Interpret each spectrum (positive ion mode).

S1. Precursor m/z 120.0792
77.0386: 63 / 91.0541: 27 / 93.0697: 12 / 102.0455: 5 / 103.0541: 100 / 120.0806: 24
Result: Composition C8H10N+; not identified further. RT = 95 s.
Peaks: 120.0806 C8H10N+ (precursor); 103.0541 C8H7+ loss of NH3; 93.0697 C7H9+ loss of HCN; 91.0541 C7H7+ loss of CH3N; 77.0386 C6H5+ loss of C2H5N

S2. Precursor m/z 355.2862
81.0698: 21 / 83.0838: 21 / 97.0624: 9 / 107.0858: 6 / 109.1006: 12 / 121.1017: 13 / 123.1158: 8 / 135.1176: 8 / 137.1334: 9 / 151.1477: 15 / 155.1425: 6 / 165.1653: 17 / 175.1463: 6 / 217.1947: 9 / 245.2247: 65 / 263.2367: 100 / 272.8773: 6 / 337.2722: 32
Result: Likely formula C21H38O4 ([M+H]+, ion C21H39O4+). RT = 498 s.
Peaks: 337.2722 C21H37O3+ loss of H2O; 263.2367 C18H31O+ loss of C3H8O3; 245.2247 C18H29+; 155.1425 C10H19O+; 151.1477 C11H19+; 135.1176 C10H15+; 123.1158 C9H15+; 121.1017 C9H13+; 109.1006 C8H13+; 107.0858 C8H11+; 81.0698 C6H9+

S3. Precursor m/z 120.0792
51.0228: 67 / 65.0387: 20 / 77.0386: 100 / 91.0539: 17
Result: Composition C8H10N+; not identified further. RT = 91 s.
Peaks: 91.0539 C7H7+ loss of CH3N; 77.0386 C6H5+ loss of C2H5N; 65.0387 C5H5+ loss of C3H5N; 51.0228 C4H3+ loss of C4H7N

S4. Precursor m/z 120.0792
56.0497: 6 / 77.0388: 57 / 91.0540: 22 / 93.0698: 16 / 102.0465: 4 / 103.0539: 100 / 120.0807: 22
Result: Composition C8H10N+; not identified further. RT = 99 s.
Peaks: 120.0807 C8H10N+ (precursor); 103.0539 C8H7+ loss of NH3; 93.0698 C7H9+ loss of HCN; 91.0540 C7H7+ loss of CH3N; 77.0388 C6H5+ loss of C2H5N; 56.0497 C3H6N+ loss of C5H4

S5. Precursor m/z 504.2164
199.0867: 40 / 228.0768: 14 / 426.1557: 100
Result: Best formula C26H26FN7O3 as [M+H]+; not identified further. RT = 343 s.
Peaks: 426.1557 C24H20N5O3+ loss of C2H7FN2

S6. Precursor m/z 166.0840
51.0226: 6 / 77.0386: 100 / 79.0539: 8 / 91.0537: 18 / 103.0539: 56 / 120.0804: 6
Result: Composition C9H12NO2+; not identified further. RT = 96 s.
Peaks: 120.0804 C8H10N+ loss of CH2O2; 103.0539 C8H7+ loss of CH5NO2; 91.0537 C7H7+ loss of C2H5NO2; 79.0539 C6H7+ loss of C3H5NO2; 77.0386 C6H5+ loss of C3H7NO2; 51.0226 C4H3+

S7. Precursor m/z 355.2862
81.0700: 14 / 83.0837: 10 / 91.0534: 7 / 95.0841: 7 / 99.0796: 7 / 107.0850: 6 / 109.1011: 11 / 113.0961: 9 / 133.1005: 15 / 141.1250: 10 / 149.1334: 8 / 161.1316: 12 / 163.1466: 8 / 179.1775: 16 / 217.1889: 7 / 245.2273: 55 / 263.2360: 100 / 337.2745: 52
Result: Likely formula C21H38O4 ([M+H]+, ion C21H39O4+). RT = 494 s.
Peaks: 337.2745 C21H37O3+ loss of H2O; 263.2360 C18H31O+ loss of C3H8O3; 245.2273 C18H29+; 161.1316 C12H17+; 133.1005 C10H13+; 113.0961 C7H13O+; 109.1011 C8H13+; 107.0850 C8H11+; 99.0796 C6H11O+; 91.0534 C7H7+; 81.0700 C6H9+

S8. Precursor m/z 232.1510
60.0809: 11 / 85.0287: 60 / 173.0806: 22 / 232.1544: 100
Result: Composition C11H22NO4+; not identified further. RT = 112 s.
Peaks: 232.1544 C11H22NO4+ (precursor); 173.0806 C8H13O4+ loss of C3H9N; 85.0287 C4H5O2+; 60.0809 C3H10N+

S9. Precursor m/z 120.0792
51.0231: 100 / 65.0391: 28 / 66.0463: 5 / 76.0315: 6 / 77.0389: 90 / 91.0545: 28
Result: Composition C8H10N+; not identified further. Likely class: Benzene and substituted derivatives. RT = 99 s.
Peaks: 91.0545 C7H7+ loss of CH3N; 77.0389 C6H5+ loss of C2H5N; 65.0391 C5H5+ loss of C3H5N; 51.0231 C4H3+ loss of C4H7N

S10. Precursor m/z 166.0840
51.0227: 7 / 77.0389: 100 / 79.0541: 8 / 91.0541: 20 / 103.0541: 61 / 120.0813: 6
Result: Composition C9H12NO2+; not identified further. RT = 95 s.
Peaks: 120.0813 C8H10N+ loss of CH2O2; 103.0541 C8H7+ loss of CH5NO2; 91.0541 C7H7+ loss of C2H5NO2; 79.0541 C6H7+ loss of C3H5NO2; 77.0389 C6H5+ loss of C3H7NO2; 51.0227 C4H3+

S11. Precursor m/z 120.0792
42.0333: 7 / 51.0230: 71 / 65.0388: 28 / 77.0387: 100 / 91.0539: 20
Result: Composition C8H10N+; not identified further. RT = 95 s.
Peaks: 91.0539 C7H7+ loss of CH3N; 77.0387 C6H5+ loss of C2H5N; 65.0388 C5H5+ loss of C3H5N; 51.0230 C4H3+ loss of C4H7N; 42.0333 C2H4N+ loss of C6H6

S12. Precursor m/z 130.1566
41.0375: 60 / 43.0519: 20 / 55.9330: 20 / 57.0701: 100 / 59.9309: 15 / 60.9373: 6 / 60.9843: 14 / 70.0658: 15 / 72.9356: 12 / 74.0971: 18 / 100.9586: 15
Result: Composition C8H20N+; not identified further. RT = 807 s.
Peaks: 74.0971 C4H12N+ loss of C4H8; 57.0701 C4H9+ loss of C4H11N; 41.0375 C3H5+ loss of C5H15N

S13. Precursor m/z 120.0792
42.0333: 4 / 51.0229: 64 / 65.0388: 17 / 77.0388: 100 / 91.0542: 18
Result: Composition C8H10N+; not identified further. RT = 93 s.
Peaks: 91.0542 C7H7+ loss of CH3N; 77.0388 C6H5+ loss of C2H5N; 65.0388 C5H5+ loss of C3H5N; 51.0229 C4H3+ loss of C4H7N; 42.0333 C2H4N+ loss of C6H6

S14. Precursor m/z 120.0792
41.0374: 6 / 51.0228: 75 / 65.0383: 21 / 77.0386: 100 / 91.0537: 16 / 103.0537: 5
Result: Composition C8H10N+; not identified further. RT = 97 s.
Peaks: 103.0537 C8H7+ loss of NH3; 91.0537 C7H7+ loss of CH3N; 77.0386 C6H5+ loss of C2H5N; 65.0383 C5H5+ loss of C3H5N; 51.0228 C4H3+ loss of C4H7N

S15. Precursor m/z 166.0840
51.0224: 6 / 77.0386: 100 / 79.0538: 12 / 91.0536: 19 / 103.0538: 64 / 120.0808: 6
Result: Composition C9H12NO2+; not identified further. RT = 100 s.
Peaks: 120.0808 C8H10N+ loss of CH2O2; 103.0538 C8H7+ loss of CH5NO2; 91.0536 C7H7+ loss of C2H5NO2; 79.0538 C6H7+ loss of C3H5NO2; 77.0386 C6H5+ loss of C3H7NO2; 51.0224 C4H3+

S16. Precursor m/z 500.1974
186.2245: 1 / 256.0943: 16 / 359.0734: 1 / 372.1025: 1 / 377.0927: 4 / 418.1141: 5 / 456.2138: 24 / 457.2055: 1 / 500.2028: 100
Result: Formula C24H24F3N7O2 ([M+H]+), rings plus double bonds: 15. No structure assigned. RT = 383 s.
Peaks: 500.2028 C24H25F3N7O2+ (precursor); 456.2138 C23H25F3N7+ loss of CO2; 418.1141 C22H13F3N6+•; 359.0734 C17H10F3N4O2+

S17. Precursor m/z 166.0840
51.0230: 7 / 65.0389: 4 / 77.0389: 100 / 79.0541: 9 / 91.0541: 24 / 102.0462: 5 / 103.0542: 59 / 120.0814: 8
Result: Composition C9H12NO2+; not identified further. RT = 99 s.
Peaks: 120.0814 C8H10N+ loss of CH2O2; 103.0542 C8H7+ loss of CH5NO2; 91.0541 C7H7+ loss of C2H5NO2; 79.0541 C6H7+ loss of C3H5NO2; 77.0389 C6H5+ loss of C3H7NO2; 65.0389 C5H5+; 51.0230 C4H3+

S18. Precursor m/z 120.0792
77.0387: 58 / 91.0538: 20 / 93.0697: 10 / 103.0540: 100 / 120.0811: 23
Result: Composition C8H10N+; not identified further. RT = 90 s.
Peaks: 120.0811 C8H10N+ (precursor); 103.0540 C8H7+ loss of NH3; 93.0697 C7H9+ loss of HCN; 91.0538 C7H7+ loss of CH3N; 77.0387 C6H5+ loss of C2H5N

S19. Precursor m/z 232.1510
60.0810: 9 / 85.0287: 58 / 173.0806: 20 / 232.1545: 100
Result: Composition C11H22NO4+; not identified further. RT = 115 s.
Peaks: 232.1545 C11H22NO4+ (precursor); 173.0806 C8H13O4+ loss of C3H9N; 85.0287 C4H5O2+; 60.0810 C3H10N+

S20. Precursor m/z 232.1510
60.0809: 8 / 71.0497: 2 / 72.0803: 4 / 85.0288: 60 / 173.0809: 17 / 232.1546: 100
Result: Composition C11H22NO4+; not identified further. RT = 116 s.
Peaks: 232.1546 C11H22NO4+ (precursor); 173.0809 C8H13O4+ loss of C3H9N; 85.0288 C4H5O2+; 72.0803 C4H10N+; 71.0497 C4H7O+; 60.0809 C3H10N+

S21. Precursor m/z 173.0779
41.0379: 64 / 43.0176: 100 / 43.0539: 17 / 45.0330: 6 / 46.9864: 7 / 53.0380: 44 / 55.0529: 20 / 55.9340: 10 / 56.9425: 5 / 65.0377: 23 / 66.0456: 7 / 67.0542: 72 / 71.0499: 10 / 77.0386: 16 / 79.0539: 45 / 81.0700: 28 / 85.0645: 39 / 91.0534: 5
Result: Level 4: C9H11F2O+. RT = 155 s.
Peaks: 91.0534 C7H7+ loss of C2H4F2O; 85.0645 C5H9O+ loss of C4H2F2; 81.0700 C6H9+ loss of C3H2F2O; 79.0539 C6H7+ loss of C3H4F2O; 71.0499 C4H7O+; 67.0542 C5H7+; 65.0377 C5H5+; 53.0380 C4H5+; 45.0330 C2H5O+; 43.0539 C3H7+; 43.0176 C2H3O+; 41.0379 C3H5+

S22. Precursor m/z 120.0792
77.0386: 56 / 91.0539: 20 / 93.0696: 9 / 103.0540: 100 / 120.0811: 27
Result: Composition C8H10N+; not identified further. RT = 92 s.
Peaks: 120.0811 C8H10N+ (precursor); 103.0540 C8H7+ loss of NH3; 93.0696 C7H9+ loss of HCN; 91.0539 C7H7+ loss of CH3N; 77.0386 C6H5+ loss of C2H5N

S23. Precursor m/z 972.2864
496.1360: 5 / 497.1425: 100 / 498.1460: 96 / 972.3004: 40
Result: No confident match or formula. RT = 423 s

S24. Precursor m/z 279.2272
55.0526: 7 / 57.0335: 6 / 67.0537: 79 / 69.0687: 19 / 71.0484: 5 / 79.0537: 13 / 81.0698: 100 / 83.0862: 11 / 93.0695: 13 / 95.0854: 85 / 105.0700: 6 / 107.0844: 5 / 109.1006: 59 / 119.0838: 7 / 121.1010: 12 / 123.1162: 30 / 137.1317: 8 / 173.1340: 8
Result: Formula only (level 4): C16H32O2, [M+Na]+. RT = 501 s.
Peaks: 137.1317 C10H17+; 123.1162 C9H15+; 121.1010 C9H13+; 109.1006 C8H13+; 107.0844 C8H11+; 95.0854 C7H11+; 93.0695 C7H9+; 83.0862 C6H11+; 81.0698 C6H9+; 79.0537 C6H7+; 71.0484 C4H7O+; 69.0687 C5H9+; 67.0537 C5H7+; 57.0335 C3H5O+

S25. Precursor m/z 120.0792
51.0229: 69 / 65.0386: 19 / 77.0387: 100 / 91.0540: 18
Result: Composition C8H10N+; not identified further. Likely class: Benzene and substituted derivatives. RT = 92 s.
Peaks: 91.0540 C7H7+ loss of CH3N; 77.0387 C6H5+ loss of C2H5N; 65.0386 C5H5+ loss of C3H5N; 51.0229 C4H3+ loss of C4H7N

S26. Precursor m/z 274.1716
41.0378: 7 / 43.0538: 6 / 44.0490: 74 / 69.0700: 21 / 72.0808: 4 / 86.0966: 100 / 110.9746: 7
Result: Formula C16H20FN3 ([M+H]+), rings plus double bonds: 8. No structure assigned. RT = 87 s.
Peaks: 86.0966 C5H12N+; 72.0808 C4H10N+; 69.0700 C5H9+; 44.0490 C2H6N+; 43.0538 C3H7+; 41.0378 C3H5+

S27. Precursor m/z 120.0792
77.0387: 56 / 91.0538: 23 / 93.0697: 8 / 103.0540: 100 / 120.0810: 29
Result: Composition C8H10N+; not identified further. RT = 93 s.
Peaks: 120.0810 C8H10N+ (precursor); 103.0540 C8H7+ loss of NH3; 93.0697 C7H9+ loss of HCN; 91.0538 C7H7+ loss of CH3N; 77.0387 C6H5+ loss of C2H5N

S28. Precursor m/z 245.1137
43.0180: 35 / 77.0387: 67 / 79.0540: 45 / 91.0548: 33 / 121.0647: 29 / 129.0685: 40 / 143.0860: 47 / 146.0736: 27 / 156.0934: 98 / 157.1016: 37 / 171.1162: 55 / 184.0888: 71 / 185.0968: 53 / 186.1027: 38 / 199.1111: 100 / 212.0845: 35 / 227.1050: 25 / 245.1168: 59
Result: Composition C15H17O3+; not identified further. RT = 346 s.
Peaks: 245.1168 C15H17O3+ (precursor); 227.1050 C15H15O2+ loss of H2O; 199.1111 C14H15O+ loss of CH2O2; 186.1027 C13H14O+•; 185.0968 C13H13O+ loss of C2H4O2; 184.0888 C13H12O+•; 171.1162 C13H15+ loss of C2H2O3; 157.1016 C12H13+ loss of C3H4O3; 156.0934 C12H12+•; 143.0860 C11H11+; 121.0647 C8H9O+; 91.0548 C7H7+; 79.0540 C6H7+; 77.0387 C6H5+; 43.0180 C2H3O+

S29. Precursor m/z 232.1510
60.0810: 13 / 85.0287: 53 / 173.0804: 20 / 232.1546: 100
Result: Composition C11H22NO4+; not identified further. RT = 111 s.
Peaks: 232.1546 C11H22NO4+ (precursor); 173.0804 C8H13O4+ loss of C3H9N; 85.0287 C4H5O2+; 60.0810 C3H10N+

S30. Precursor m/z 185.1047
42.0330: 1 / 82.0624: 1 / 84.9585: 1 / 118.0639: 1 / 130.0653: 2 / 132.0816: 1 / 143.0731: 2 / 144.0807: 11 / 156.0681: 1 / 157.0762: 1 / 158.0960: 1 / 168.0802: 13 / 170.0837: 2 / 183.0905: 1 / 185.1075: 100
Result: Composition C12H13N2+; not identified further. RT = 278 s.
Peaks: 185.1075 C12H13N2+ (precursor); 168.0802 C12H10N+ loss of NH3; 158.0960 C11H12N+ loss of HCN; 157.0762 C10H9N2+ loss of C2H4; 144.0807 C10H10N+ loss of C2H3N; 143.0731 C10H9N+•; 132.0816 C9H10N+ loss of C3H3N; 130.0653 C9H8N+ loss of C3H5N; 118.0639 C8H8N+ loss of C4H5N; 42.0330 C2H4N+

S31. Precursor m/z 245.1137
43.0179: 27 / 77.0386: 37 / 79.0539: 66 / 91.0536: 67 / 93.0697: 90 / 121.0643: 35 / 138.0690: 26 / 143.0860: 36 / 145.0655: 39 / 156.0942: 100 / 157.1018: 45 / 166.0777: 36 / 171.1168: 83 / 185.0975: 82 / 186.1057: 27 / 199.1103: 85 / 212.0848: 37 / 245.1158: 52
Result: Composition C15H17O3+; not identified further. RT = 350 s.
Peaks: 245.1158 C15H17O3+ (precursor); 199.1103 C14H15O+ loss of CH2O2; 171.1168 C13H15+ loss of C2H2O3; 166.0777 C13H10+•; 157.1018 C12H13+ loss of C3H4O3; 156.0942 C12H12+•; 145.0655 C10H9O+; 143.0860 C11H11+; 121.0643 C8H9O+; 93.0697 C7H9+; 91.0536 C7H7+; 79.0539 C6H7+; 77.0386 C6H5+; 43.0179 C2H3O+

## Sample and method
Source: Penicillium atrosanguineum
Mass spectrometer: 6545 Q-TOF LC/MS
Preparation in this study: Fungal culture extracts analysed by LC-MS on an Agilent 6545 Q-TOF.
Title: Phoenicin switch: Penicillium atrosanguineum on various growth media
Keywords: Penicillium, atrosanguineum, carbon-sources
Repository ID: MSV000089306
